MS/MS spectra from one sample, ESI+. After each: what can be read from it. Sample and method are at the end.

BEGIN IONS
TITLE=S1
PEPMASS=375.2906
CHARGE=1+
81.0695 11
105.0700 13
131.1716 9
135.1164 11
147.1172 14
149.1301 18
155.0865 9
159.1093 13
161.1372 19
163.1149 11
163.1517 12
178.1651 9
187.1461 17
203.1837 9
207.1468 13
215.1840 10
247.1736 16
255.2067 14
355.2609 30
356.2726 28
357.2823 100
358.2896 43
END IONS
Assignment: The ion is C24H39O3+. Class: Steroids and steroid derivatives. Retention time: 243 s.
Annotated peaks: 358.2896: C24H38O2+•; 357.2823: C24H37O2+ (H2O lost); 356.2726: C24H36O2+•; 155.0865: C12H11+; 147.1172: C11H15+; 105.0700: C8H9+; 81.0695: C6H9+

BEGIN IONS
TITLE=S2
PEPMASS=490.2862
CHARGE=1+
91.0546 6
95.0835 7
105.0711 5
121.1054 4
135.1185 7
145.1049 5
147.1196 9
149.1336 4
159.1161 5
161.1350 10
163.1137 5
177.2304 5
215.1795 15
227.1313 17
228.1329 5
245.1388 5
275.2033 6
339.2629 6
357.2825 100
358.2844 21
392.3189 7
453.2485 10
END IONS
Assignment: The ion is C24H44NO7S+. Class: Steroids and steroid derivatives. Retention time: 243 s.
Ranked candidates for C24H40O7S [M+NH4]+: Ursodeoxycholic acid 3-sulfate, CC(CCC(=O)O)C1CCC2C3C(O)CC4CC(OS(=O)(=O)O)CCC4(C)C3CCC12C: 10%; other: 90%
Annotated peaks: 392.3189: C24H42NO3+ (H2O4S lost); 357.2825: C21H41O2S+ (C3H3NO5 lost); 275.2033: C18H27O2+; 245.1388: C12H21O5+; 227.1313: C15H17NO+•; 215.1795: C16H23+; 163.1137: C11H15O+; 149.1336: C11H17+; 145.1049: C8H17S+; 135.1185: C10H15+; 105.0711: C8H9+; 91.0546: C7H7+

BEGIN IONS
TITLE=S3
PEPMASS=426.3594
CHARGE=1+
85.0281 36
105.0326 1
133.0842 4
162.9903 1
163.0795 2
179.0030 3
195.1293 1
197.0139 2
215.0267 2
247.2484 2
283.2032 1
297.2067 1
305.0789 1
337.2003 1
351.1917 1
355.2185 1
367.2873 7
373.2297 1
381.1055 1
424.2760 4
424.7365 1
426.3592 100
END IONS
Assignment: The ion is C25H48NO4+. Class: Fatty Acyls. Retention time: 335 s.
Annotated peaks: 426.3592: precursor; 367.2873: C22H39O4+ (C3H9N lost); 85.0281: C4H5O2+

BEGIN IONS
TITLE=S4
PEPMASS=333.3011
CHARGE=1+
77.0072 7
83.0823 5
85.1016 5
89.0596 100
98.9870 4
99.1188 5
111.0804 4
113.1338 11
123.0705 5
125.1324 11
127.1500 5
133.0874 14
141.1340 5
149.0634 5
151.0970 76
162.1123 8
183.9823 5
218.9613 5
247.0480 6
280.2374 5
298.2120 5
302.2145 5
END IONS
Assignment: Likely formula C19H40O4 ([M+H]+, ion C19H41O4+). Class: Organooxygen compounds. Retention time: 385 s.
Ranked candidates for C19H40O4 [M+H]+: 2-[2-(2-tridecoxyethoxy)ethoxy]ethanol, CCCCCCCCCCCCCOCCOCCOCCO: 41%; 2-[2-[2-(2-pentyloctoxy)ethoxy]ethoxy]ethanol, CCCCCCC(CCCCC)COCCOCCOCCO: 4%; other: 55%
Annotated peaks: 151.0970: C6H15O4+ (C13H26 lost); 125.1324: C9H17+; 113.1338: C8H17+; 111.0804: C7H11O+; 85.1016: C6H13+

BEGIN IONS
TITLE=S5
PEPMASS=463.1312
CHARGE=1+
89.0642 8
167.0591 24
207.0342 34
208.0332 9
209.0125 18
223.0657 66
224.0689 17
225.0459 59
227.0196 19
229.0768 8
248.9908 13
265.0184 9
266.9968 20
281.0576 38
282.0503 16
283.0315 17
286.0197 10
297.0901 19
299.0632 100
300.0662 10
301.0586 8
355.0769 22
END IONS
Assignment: The ion is C23H22F3N2O3S+. Retention time: 395 s.
Annotated peaks: 355.0769: C21H14F3S+ (C2H8N2O3 lost); 299.0632: C16H9F2N2O2+ (C7H13FOS lost); 229.0768: C16H9N2+; 227.0196: C10H8FO3S+

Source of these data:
Sample origin: Homo sapiens
Acquired on: maXis
Preparation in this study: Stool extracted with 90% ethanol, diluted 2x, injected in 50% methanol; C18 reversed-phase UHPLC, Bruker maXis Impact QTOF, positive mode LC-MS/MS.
Run details: material: stool; clinical group: rotavirus vaccine responder; extract: 90% ethanol; cesarean delivery: No; treatment: antibiotic use: <1 month
Dataset: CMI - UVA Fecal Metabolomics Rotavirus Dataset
